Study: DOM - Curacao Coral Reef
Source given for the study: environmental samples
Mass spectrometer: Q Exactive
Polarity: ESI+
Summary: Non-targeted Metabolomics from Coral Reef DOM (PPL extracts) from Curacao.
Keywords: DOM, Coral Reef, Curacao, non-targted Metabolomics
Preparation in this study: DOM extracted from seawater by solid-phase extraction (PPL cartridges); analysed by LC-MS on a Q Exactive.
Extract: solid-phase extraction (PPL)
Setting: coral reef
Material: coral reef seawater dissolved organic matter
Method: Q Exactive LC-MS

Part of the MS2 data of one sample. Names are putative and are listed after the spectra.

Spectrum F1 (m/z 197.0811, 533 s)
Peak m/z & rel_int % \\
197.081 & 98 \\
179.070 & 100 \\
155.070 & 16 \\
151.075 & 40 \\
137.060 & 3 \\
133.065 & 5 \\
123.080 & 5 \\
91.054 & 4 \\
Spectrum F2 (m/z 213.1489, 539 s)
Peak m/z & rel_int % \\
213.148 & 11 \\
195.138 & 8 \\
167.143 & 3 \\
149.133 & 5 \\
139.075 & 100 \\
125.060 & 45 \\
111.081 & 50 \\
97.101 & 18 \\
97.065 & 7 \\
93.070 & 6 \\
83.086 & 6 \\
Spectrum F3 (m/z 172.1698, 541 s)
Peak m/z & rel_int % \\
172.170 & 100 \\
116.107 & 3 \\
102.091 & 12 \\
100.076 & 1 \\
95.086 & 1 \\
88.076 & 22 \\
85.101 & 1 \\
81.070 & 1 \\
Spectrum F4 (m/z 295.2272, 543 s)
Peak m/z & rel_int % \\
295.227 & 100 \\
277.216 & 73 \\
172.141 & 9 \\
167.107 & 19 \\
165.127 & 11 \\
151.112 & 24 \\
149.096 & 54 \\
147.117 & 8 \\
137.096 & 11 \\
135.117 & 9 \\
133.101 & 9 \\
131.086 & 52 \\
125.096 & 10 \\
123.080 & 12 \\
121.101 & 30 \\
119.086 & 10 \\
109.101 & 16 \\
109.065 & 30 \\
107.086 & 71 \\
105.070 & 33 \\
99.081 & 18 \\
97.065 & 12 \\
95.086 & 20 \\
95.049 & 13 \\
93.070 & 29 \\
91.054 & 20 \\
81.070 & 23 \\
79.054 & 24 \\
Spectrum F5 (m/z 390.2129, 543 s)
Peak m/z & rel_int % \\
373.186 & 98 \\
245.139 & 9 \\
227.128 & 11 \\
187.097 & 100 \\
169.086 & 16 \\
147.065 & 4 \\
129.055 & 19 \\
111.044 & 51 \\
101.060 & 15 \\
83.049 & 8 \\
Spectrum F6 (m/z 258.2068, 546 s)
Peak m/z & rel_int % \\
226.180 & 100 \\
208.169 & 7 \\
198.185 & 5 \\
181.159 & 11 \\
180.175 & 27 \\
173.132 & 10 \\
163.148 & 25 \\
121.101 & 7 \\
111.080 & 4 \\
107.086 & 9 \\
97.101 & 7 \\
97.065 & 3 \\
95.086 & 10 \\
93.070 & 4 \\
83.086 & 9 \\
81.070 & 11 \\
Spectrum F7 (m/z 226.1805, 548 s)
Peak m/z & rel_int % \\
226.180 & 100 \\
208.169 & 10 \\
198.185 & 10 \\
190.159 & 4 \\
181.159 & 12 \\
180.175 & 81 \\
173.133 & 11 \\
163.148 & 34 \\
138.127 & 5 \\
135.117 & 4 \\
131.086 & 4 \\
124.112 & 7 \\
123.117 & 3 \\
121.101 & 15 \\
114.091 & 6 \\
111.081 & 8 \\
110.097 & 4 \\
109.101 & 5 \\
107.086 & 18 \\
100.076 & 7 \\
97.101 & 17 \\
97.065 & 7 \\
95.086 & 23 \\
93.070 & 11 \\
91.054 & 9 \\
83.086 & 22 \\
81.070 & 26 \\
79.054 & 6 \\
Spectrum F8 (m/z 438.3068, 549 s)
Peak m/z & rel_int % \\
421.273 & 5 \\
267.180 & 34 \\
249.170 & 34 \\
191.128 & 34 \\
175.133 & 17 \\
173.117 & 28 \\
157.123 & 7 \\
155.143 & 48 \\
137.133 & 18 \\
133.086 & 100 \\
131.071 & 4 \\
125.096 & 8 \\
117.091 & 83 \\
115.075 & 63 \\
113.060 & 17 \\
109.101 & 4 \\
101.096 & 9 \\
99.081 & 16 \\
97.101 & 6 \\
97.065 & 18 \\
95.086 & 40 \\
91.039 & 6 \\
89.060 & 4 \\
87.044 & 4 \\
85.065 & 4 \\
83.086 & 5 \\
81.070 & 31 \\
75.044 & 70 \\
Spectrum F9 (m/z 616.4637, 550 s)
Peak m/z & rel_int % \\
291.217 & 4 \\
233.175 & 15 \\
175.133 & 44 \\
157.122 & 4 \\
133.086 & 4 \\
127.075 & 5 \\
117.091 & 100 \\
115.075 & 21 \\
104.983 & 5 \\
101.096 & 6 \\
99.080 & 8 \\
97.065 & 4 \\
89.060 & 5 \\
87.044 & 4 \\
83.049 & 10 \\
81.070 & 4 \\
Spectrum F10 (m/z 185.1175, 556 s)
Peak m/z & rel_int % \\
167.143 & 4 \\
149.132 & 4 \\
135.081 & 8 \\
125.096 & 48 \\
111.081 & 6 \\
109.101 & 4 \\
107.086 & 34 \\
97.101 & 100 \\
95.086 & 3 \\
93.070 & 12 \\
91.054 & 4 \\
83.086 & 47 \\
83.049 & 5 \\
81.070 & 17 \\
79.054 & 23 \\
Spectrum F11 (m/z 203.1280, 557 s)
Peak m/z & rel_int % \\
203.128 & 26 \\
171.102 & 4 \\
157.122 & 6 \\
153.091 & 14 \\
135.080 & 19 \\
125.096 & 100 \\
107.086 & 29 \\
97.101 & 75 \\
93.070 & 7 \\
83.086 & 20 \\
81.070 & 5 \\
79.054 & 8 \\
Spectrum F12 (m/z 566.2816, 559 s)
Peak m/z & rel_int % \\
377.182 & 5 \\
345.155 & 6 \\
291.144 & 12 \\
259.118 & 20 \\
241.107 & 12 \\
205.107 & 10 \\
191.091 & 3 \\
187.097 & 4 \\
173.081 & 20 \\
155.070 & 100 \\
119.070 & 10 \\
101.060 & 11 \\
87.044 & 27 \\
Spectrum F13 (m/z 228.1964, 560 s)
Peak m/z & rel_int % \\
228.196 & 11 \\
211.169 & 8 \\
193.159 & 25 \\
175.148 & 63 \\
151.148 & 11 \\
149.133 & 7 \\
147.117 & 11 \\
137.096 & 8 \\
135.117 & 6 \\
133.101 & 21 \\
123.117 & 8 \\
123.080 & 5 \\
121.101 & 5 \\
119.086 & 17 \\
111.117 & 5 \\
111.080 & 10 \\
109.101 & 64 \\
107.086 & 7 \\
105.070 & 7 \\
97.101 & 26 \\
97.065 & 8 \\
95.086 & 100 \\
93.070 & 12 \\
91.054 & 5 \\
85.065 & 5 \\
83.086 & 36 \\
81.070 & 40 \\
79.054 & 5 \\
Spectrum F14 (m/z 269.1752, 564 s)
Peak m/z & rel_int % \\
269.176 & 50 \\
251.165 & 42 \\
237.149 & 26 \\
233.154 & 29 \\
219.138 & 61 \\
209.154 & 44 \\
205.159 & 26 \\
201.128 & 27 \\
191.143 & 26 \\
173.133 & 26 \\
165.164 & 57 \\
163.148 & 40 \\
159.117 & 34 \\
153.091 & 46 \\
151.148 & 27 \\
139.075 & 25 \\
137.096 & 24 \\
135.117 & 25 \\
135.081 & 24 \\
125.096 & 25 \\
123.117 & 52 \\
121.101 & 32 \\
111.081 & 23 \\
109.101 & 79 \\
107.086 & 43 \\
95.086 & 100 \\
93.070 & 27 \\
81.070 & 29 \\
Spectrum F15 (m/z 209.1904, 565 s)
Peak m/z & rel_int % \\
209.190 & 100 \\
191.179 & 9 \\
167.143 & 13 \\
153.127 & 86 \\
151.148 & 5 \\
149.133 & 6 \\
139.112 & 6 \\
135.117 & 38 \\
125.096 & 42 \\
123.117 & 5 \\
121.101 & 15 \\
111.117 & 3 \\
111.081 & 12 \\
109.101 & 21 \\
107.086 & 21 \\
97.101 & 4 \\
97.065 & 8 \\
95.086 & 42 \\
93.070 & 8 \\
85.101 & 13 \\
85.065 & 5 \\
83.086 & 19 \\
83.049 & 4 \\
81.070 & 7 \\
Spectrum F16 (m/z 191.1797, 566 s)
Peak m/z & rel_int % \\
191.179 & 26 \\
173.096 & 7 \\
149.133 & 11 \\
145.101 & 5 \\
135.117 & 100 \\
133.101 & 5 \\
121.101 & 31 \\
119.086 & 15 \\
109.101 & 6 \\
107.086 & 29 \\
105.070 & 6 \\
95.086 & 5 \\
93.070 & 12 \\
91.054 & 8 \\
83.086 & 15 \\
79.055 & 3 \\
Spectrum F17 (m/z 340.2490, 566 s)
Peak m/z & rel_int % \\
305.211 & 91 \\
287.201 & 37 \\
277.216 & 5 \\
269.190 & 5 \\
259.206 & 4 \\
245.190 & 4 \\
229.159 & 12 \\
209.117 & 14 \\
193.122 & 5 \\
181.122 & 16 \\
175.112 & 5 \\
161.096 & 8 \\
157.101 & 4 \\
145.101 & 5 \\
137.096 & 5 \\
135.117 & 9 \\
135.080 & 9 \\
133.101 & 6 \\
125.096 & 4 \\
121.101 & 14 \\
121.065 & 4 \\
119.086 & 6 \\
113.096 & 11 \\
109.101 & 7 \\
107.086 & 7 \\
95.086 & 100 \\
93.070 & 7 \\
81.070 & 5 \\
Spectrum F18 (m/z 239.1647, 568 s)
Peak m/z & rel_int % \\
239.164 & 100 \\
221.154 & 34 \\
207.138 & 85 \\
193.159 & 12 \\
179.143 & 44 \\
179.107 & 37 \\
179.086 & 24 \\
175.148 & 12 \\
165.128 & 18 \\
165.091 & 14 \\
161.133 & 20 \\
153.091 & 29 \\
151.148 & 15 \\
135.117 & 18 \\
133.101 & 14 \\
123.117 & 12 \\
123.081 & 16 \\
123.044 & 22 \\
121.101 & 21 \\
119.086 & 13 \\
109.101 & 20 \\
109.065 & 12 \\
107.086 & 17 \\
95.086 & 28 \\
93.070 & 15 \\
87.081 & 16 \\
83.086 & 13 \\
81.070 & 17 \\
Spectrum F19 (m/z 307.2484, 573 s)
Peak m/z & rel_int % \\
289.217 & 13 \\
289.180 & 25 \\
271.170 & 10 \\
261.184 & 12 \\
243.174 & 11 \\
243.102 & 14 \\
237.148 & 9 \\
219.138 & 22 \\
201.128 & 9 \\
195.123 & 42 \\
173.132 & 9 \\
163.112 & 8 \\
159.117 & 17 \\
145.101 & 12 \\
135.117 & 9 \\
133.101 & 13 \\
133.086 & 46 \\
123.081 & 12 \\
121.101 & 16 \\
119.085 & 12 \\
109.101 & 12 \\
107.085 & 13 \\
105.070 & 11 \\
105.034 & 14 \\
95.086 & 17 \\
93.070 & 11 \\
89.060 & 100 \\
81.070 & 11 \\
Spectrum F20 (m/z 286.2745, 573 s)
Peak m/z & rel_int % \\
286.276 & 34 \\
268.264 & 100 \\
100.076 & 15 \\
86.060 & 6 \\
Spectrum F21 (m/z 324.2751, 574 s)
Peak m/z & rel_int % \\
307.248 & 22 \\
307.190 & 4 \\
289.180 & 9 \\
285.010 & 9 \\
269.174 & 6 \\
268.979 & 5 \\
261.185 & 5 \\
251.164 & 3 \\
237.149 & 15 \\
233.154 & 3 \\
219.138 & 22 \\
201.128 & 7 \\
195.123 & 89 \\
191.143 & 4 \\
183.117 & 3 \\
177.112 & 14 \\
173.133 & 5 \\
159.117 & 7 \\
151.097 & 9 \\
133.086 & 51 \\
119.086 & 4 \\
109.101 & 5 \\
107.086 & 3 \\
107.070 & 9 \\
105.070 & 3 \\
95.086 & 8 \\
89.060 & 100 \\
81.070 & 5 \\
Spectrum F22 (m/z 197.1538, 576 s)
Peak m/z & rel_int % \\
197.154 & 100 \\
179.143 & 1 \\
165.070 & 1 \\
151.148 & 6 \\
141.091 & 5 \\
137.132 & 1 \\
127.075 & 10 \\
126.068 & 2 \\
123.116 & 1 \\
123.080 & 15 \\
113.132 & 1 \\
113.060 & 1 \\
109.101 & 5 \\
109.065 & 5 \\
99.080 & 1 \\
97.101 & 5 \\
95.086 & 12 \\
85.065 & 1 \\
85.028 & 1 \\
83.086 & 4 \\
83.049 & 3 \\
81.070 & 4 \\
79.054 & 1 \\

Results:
F1 (197.0811): Neutral formula C10H12O4 ([M+H]+); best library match Xanthoxylin, SMILES COc1cc(O)c(C(C)=O)c(OC)c1.
Peak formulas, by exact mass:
- 91.054 C7H7+
- 123.080 C8H11O+ (C2H2O3 lost)
- 133.065 C9H9O+ (CH2O2 + H2O lost)
- 137.060 C8H9O2+ (C2H4O2 lost)
- 151.075 C9H11O2+ (CH2O2 lost)
- 155.070 C8H11O3+ (C2H2O lost)
- 179.070 C10H11O3+ (H2O lost)
- 197.081 C10H13O4+ precursor
F2 (213.1489): The ion is C12H21O3+.
Peak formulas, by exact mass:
- 83.086 C6H11+
- 93.070 C7H9+
- 97.065 C6H9O+
- 97.101 C7H13+
- 111.081 C7H11O+
- 125.060 C7H9O2+ (C5H12O lost)
- 139.075 C8H11O2+ (C4H10O lost)
- 149.133 C11H17+ (CH2O2 + H2O lost)
- 195.138 C12H19O2+ (H2O lost)
- 213.148 C12H21O3+ precursor
F3 (172.1698): Ion C10H22NO+, likely [M+H]+ of C10H21NO; structure open.
Candidates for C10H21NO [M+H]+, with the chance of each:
- Decanamide, CCCCCCCCCC(N)=O, p=20%
- not listed, p=80%
Peak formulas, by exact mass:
- 85.101 C6H13+ (C4H9NO lost)
- 88.076 C4H10NO+ (C6H12 lost)
- 102.091 C5H12NO+ (C5H10 lost)
- 116.107 C6H14NO+ (C4H8 lost)
- 172.170 C10H22NO+ precursor
F4 (295.2272): The ion is C18H31O3+.
Peak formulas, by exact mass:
- 79.054 C6H7+
- 81.070 C6H9+
- 91.054 C7H7+
- 93.070 C7H9+
- 95.049 C6H7O+
- 95.086 C7H11+
- 97.065 C6H9O+
- 99.081 C6H11O+
- 105.070 C8H9+
- 107.086 C8H11+
- 109.065 C7H9O+
- 109.101 C8H13+
- 119.086 C9H11+
- 121.101 C9H13+
- 123.080 C8H11O+
- 125.096 C8H13O+
- 131.086 C10H11+
- 133.101 C10H13+
- 135.117 C10H15+
- 137.096 C9H13O+
- 147.117 C11H15+
- 149.096 C10H13O+
- 151.112 C10H15O+
- 165.127 C11H17O+
- 167.107 C10H15O2+
- 277.216 C18H29O2+ (H2O lost)
- 295.227 C18H31O3+ precursor
F5 (390.2129): The ion is C18H32NO8+.
Peak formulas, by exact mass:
- 83.049 C5H7O+
- 101.060 C5H9O2+
- 111.044 C6H7O2+
- 129.055 C6H9O3+
- 147.065 C6H11O4+
- 169.086 C9H13O3+
- 187.097 C9H15O4+
- 227.128 C12H19O4+
- 245.139 C12H21O5+
- 373.186 C18H29O8+ (NH3 lost)
F6 (258.2068): Ion C14H28NO3+, likely [M+H]+ of C14H27NO3; structure open. Likely class: Fatty Acyls.
Candidates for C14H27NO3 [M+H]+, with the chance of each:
- COC(=O)CCCCCCCCCCCC(N)=O (in silico), p=9%
- 14-amino-14-oxotetradecanoic acid, NC(=O)CCCCCCCCCCCCC(=O)O (in silico), p=3%
- not listed, p=88%
Peak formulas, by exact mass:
- 81.070 C6H9+
- 83.086 C6H11+
- 93.070 C7H9+
- 95.086 C7H11+
- 97.101 C7H13+
- 107.086 C8H11+
- 121.101 C9H13+
- 163.148 C12H19+ (C2H9NO3 lost)
- 173.132 C13H17+ (CH11NO3 lost)
- 180.175 C12H22N+ (C2H6O3 lost)
- 181.159 C12H21O+ (C2H7NO2 lost)
- 198.185 C12H24NO+ (C2H4O2 lost)
- 208.169 C13H22NO+ (CH6O2 lost)
- 226.180 C13H24NO2+ (CH4O lost)
F7 (226.1805): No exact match. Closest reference: Brassylic acid, O=C(O)CCCCCCCCCCCC(=O)O ([M+H-H2O]+ 227.1642), shifted by -0.9840 (+HN -O). 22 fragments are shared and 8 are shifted. That gives C13H24NO2+. Most simply O replaced by NH (such as acid to amide), position undetermined. The formula is firmer than the structure. Co-elutes with F6, which gives this ion as a fragment: possibly formed in the source.
Peak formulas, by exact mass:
- 79.054 C6H7+
- 81.070 C6H9+
- 83.086 C6H11+
- 91.054 C7H7+
- 93.070 C7H9+
- 95.086 C7H11+
- 97.065 C6H9O+
- 97.101 C7H13+
- 100.076 C5H10NO+
- 107.086 C8H11+
- 109.101 C8H13+
- 110.097 C7H12N+
- 111.081 C7H11O+
- 114.091 C6H12NO+
- 121.101 C9H13+
- 123.117 C9H15+
- 124.112 C8H14N+
- 131.086 C10H11+ (C3H13NO2 lost)
- 135.117 C10H15+ (C3H9NO2 lost)
- 138.127 C9H16N+ (C4H8O2 lost)
- 163.148 C12H19+ (CH5NO2 lost)
- 173.133 C13H17+ (2 H2O + NH3 lost)
- 180.175 C12H22N+ (CH2O2 lost)
- 181.159 C12H21O+ (CH3NO lost)
- 190.159 C13H20N+ (2 H2O lost)
- 208.169 C13H22NO+ (H2O lost)
- 226.180 C13H24NO2+ precursor
F8 (438.3068): Ion C21H44NO8+, likely [M+NH4]+ of C21H40O8; structure open.
Peak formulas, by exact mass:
- 75.044 C3H7O2+
- 81.070 C6H9+
- 83.086 C6H11+
- 87.044 C4H7O2+
- 91.039 C3H7O3+
- 95.086 C7H11+
- 97.065 C6H9O+
- 97.101 C7H13+
- 99.081 C6H11O+
- 101.096 C6H13O+
- 109.101 C8H13+
- 113.060 C6H9O2+
- 115.075 C6H11O2+
- 117.091 C6H13O2+
- 125.096 C8H13O+
- 133.086 C6H13O3+
- 137.133 C10H17+
- 155.143 C10H19O+
- 157.123 C9H17O2+
- 173.117 C9H17O3+
- 175.133 C9H19O3+
- 191.128 C9H19O4+
- 249.170 C12H25O5+
- 267.180 C12H27O6+
F9 (616.4637): [M+NH4]+ of C30H62O11: PPG (10), CC(O)COC(C)COC(C)COC(C)COC(C)COC(C)COC(C)COC(C)COC(C)COC(C)CO, or an isomer much like it. Likely class: Organooxygen compounds.
Candidates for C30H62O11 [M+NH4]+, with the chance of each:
- PPG (10), CC(O)COC(C)COC(C)COC(C)COC(C)COC(C)COC(C)COC(C)COC(C)COC(C)CO, p=47%
- CC(O)COC(C)COC(C)COC(C)COC(C)COCC(C)OCC(C)OCC(C)OCC(C)OCC(C)O, p=10%
- not listed, p=43%
Peak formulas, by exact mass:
- 83.049 C5H7O+
- 89.060 C4H9O2+
- 99.080 C6H11O+
- 101.096 C6H13O+
- 104.983 C2HO5+
- 115.075 C6H11O2+
- 117.091 C6H13O2+
- 127.075 C7H11O2+
- 175.133 C9H19O3+
- 233.175 C12H25O4+
F10 (185.1175): The ion is C10H17O3+.
Peak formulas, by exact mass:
- 79.054 C6H7+
- 81.070 C6H9+
- 83.049 C5H7O+
- 83.086 C6H11+
- 93.070 C7H9+ (C3H8O3 lost)
- 97.101 C7H13+ (C3H4O3 lost)
- 107.086 C8H11+ (C2H6O3 lost)
- 111.081 C7H11O+ (C3H6O2 lost)
- 125.096 C8H13O+ (C2H4O2 lost)
- 135.081 C9H11O+ (CH6O2 lost)
F11 (203.1280): The ion is C10H19O4+. May be an in-source fragment.
Peak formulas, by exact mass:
- 79.054 C6H7+
- 81.070 C6H9+
- 83.086 C6H11+
- 93.070 C7H9+
- 97.101 C7H13+
- 107.086 C8H11+ (C2H8O4 lost)
- 125.096 C8H13O+ (C2H6O3 lost)
- 135.080 C9H11O+ (CH8O3 lost)
- 153.091 C9H13O2+ (CH6O2 lost)
- 157.122 C9H17O2+ (CH2O2 lost)
- 203.128 C10H19O4+ precursor
F12 (566.2816): Ion C25H44NO13+, likely [M+NH4]+ of C25H40O13; structure open.
Candidates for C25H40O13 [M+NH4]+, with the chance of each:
- COC(=O)CC(C)OC(=O)CC(C)OC(=O)CC(C)OC(=O)CC(C)OC(=O)CC(C)OC(=O)CC(C)O (in silico), p=16%
- not listed, p=84%
Peak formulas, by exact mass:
- 87.044 C4H7O2+
- 101.060 C5H9O2+
- 119.070 C5H11O3+
- 155.070 C8H11O3+
- 173.081 C8H13O4+
- 205.107 C9H17O5+
- 241.107 C12H17O5+
- 259.118 C12H19O6+
- 291.144 C13H23O7+
- 345.155 C16H25O8+
- 377.182 C17H29O9+
F13 (228.1964): The ion is C13H26NO2+.
Peak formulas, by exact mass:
- 79.054 C6H7+
- 81.070 C6H9+
- 83.086 C6H11+
- 85.065 C5H9O+
- 91.054 C7H7+
- 93.070 C7H9+
- 95.086 C7H11+
- 97.065 C6H9O+
- 97.101 C7H13+
- 105.070 C8H9+
- 107.086 C8H11+
- 109.101 C8H13+
- 111.080 C7H11O+
- 111.117 C8H15+
- 119.086 C9H11+
- 121.101 C9H13+
- 123.080 C8H11O+
- 123.117 C9H15+
- 133.101 C10H13+ (C3H13NO2 lost)
- 135.117 C10H15+ (C3H11NO2 lost)
- 147.117 C11H15+ (C2H11NO2 lost)
- 149.133 C11H17+ (C2H9NO2 lost)
- 151.148 C11H19+ (C2H7NO2 lost)
- 175.148 C13H19+ (2 H2O + NH3 lost)
- 193.159 C13H21O+ (H2O + NH3 lost)
- 211.169 C13H23O2+ (NH3 lost)
- 228.196 C13H26NO2+ precursor
F14 (269.1752): Ion C15H25O4+, likely [M+H]+ of C15H24O4; structure open.
Peak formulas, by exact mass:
- 81.070 C6H9+
- 93.070 C7H9+
- 95.086 C7H11+
- 107.086 C8H11+
- 109.101 C8H13+
- 111.081 C7H11O+
- 121.101 C9H13+
- 123.117 C9H15+
- 125.096 C8H13O+
- 135.081 C9H11O+
- 135.117 C10H15+
- 137.096 C9H13O+
- 139.075 C8H11O2+
- 151.148 C11H19+
- 153.091 C9H13O2+
- 159.117 C12H15+
- 163.148 C12H19+
- 165.164 C12H21+
- 173.133 C13H17+ (C2H8O4 lost)
- 191.143 C13H19O+ (C2H6O3 lost)
- 201.128 C14H17O+ (CH8O3 lost)
- 205.159 C14H21O+ (CH2O2 + H2O lost)
- 209.154 C13H21O2+ (C2H4O2 lost)
- 219.138 C14H19O2+ (CH6O2 lost)
- 233.154 C15H21O2+ (2 H2O lost)
- 237.149 C14H21O3+ (CH4O lost)
- 251.165 C15H23O3+ (H2O lost)
- 269.176 C15H25O4+ precursor
F15 (209.1904): The ion is C14H25O+.
Candidates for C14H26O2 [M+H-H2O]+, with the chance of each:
- 2,4,7,9-Tetramethyl-5-decyne-4,7-diol, CC(C)CC(C)(O)C#CC(C)(O)CC(C)C, p=30%
- not listed, p=70%
Peak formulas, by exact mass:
- 81.070 C6H9+
- 83.049 C5H7O+
- 83.086 C6H11+
- 85.065 C5H9O+
- 85.101 C6H13+
- 93.070 C7H9+
- 95.086 C7H11+
- 97.065 C6H9O+
- 97.101 C7H13+
- 107.086 C8H11+
- 109.101 C8H13+
- 111.081 C7H11O+ (C7H14 lost)
- 121.101 C9H13+ (C5H12O lost)
- 123.117 C9H15+ (C5H10O lost)
- 125.096 C8H13O+ (C6H12 lost)
- 135.117 C10H15+ (C4H10O lost)
- 139.112 C9H15O+ (C5H10 lost)
- 149.133 C11H17+ (C3H8O lost)
- 151.148 C11H19+ (C3H6O lost)
- 153.127 C10H17O+ (C4H8 lost)
- 167.143 C11H19O+ (C3H6 lost)
- 191.179 C14H23+ (H2O lost)
- 209.190 C14H25O+ precursor
F16 (191.1797): The ion is C14H23+.
Peak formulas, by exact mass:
- 83.086 C6H11+
- 91.054 C7H7+
- 93.070 C7H9+ (C7H14 lost)
- 95.086 C7H11+ (C7H12 lost)
- 105.070 C8H9+ (C6H14 lost)
- 107.086 C8H11+ (C6H12 lost)
- 109.101 C8H13+ (C6H10 lost)
- 119.086 C9H11+ (C5H12 lost)
- 121.101 C9H13+ (C5H10 lost)
- 133.101 C10H13+ (C4H10 lost)
- 135.117 C10H15+ (C4H8 lost)
- 149.133 C11H17+ (C3H6 lost)
- 191.179 C14H23+ precursor
F17 (340.2490): The ion is C19H34NO4+.
Peak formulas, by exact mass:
- 81.070 C6H9+
- 93.070 C7H9+
- 95.086 C7H11+
- 107.086 C8H11+
- 109.101 C8H13+
- 113.096 C7H13O+
- 119.086 C9H11+
- 121.065 C8H9O+
- 121.101 C9H13+
- 125.096 C8H13O+
- 133.101 C10H13+
- 135.080 C9H11O+
- 135.117 C10H15+
- 137.096 C9H13O+
- 145.101 C11H13+
- 157.101 C12H13+
- 161.096 C11H13O+
- 175.112 C12H15O+
- 181.122 C11H17O2+
- 193.122 C12H17O2+
- 209.117 C12H17O3+
- 229.159 C16H21O+
- 259.206 C18H27O+ (CH7NO3 lost)
- 269.190 C19H25O+ (H9NO3 lost)
- 277.216 C18H29O2+ (CH5NO2 lost)
- 287.201 C19H27O2+ (2 H2O + NH3 lost)
- 305.211 C19H29O3+ (H2O + NH3 lost)
F18 (239.1647): The ion is C14H23O3+.
Peak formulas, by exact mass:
- 81.070 C6H9+
- 83.086 C6H11+
- 87.081 C5H11O+
- 93.070 C7H9+
- 95.086 C7H11+
- 107.086 C8H11+
- 109.065 C7H9O+
- 109.101 C8H13+
- 119.086 C9H11+
- 121.101 C9H13+
- 123.044 C7H7O2+
- 123.081 C8H11O+
- 123.117 C9H15+
- 133.101 C10H13+
- 135.117 C10H15+
- 151.148 C11H19+ (C3H4O3 lost)
- 153.091 C9H13O2+ (C5H10O lost)
- 161.133 C12H17+ (C2H6O3 lost)
- 165.091 C10H13O2+ (C4H10O lost)
- 165.128 C11H17O+ (C3H6O2 lost)
- 175.148 C13H19+ (CH2O2 + H2O lost)
- 179.107 C11H15O2+ (C3H8O lost)
- 179.143 C12H19O+ (C2H4O2 lost)
- 193.159 C13H21O+ (CH2O2 lost)
- 207.138 C13H19O2+ (CH4O lost)
- 221.154 C14H21O2+ (H2O lost)
- 239.164 C14H23O3+ precursor
F19 (307.2484): Ion C16H35O5+, likely [M+H]+ of C16H34O5; structure open.
Candidates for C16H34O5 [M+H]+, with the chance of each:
- CCCCCCCCOCCOCCOCCOCCO, p=28%
- not listed, p=72%
Peak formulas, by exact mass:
- 81.070 C6H9+
- 89.060 C4H9O2+
- 93.070 C7H9+
- 95.086 C7H11+
- 105.070 C8H9+
- 107.085 C8H11+
- 109.101 C8H13+
- 119.085 C9H11+
- 121.101 C9H13+
- 123.081 C8H11O+
- 133.086 C6H13O3+
- 133.101 C10H13+
- 135.117 C10H15+
- 145.101 C11H13+
- 159.117 C12H15+
- 163.112 C11H15O+
- 195.123 C8H19O5+
F20 (286.2745): Ion C17H36NO2+, likely [M+H]+ of C17H35NO2; structure open.
Peak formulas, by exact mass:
- 86.060 C4H8NO+
- 100.076 C5H10NO+
- 268.264 C17H34NO+ (H2O lost)
- 286.276 C17H36NO2+ precursor
F21 (324.2751): Ion C16H38NO5+, likely [M+NH4]+ of C16H34O5; structure open.
Candidates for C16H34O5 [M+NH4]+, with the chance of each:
- CCCCCCCCOCCOCCOCCOCCO, p=18%
- not listed, p=82%
Peak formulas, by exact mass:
- 81.070 C6H9+
- 89.060 C4H9O2+
- 95.086 C7H11+
- 107.070 C4H11O3+
- 109.101 C8H13+
- 133.086 C6H13O3+
- 151.097 C6H15O4+
- 159.117 C12H15+
- 173.133 C13H17+
- 177.112 C8H17O4+
- 195.123 C8H19O5+
- 307.248 C16H35O5+ (NH3 lost)
F22 (197.1538): Ion C12H21O2+, likely [M+H]+ of C12H20O2; structure open.
Candidates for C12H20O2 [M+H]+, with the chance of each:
- 3,4,5-Trimethyl-5-pentyl-5H-furan-2-one, CCCCCC1(C)OC(=O)C(C)=C1C, p=9%
- 2-hexyl-2,5-dimethylfuran-3-one, CCCCCCC1(C)OC(C)=CC1=O, p=4%
- 4-hexyl-5,5-dimethylfuran-2-one, CCCCCCC1=CC(=O)OC1(C)C, p=3%
- not listed, p=84%
Peak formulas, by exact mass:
- 79.054 C6H7+
- 81.070 C6H9+
- 83.049 C5H7O+
- 83.086 C6H11+
- 85.065 C5H9O+
- 95.086 C7H11+
- 97.101 C7H13+
- 99.080 C6H11O+ (C6H10O lost)
- 109.065 C7H9O+ (C5H12O lost)
- 109.101 C8H13+ (C4H8O2 lost)
- 123.080 C8H11O+ (C4H10O lost)
- 123.116 C9H15+ (C3H6O2 lost)
- 127.075 C7H11O2+ (C5H10 lost)
- 137.132 C10H17+ (C2H4O2 lost)
- 141.091 C8H13O2+ (C4H8 lost)
- 151.148 C11H19+ (CH2O2 lost)
- 179.143 C12H19O+ (H2O lost)
- 197.154 C12H21O2+ precursor
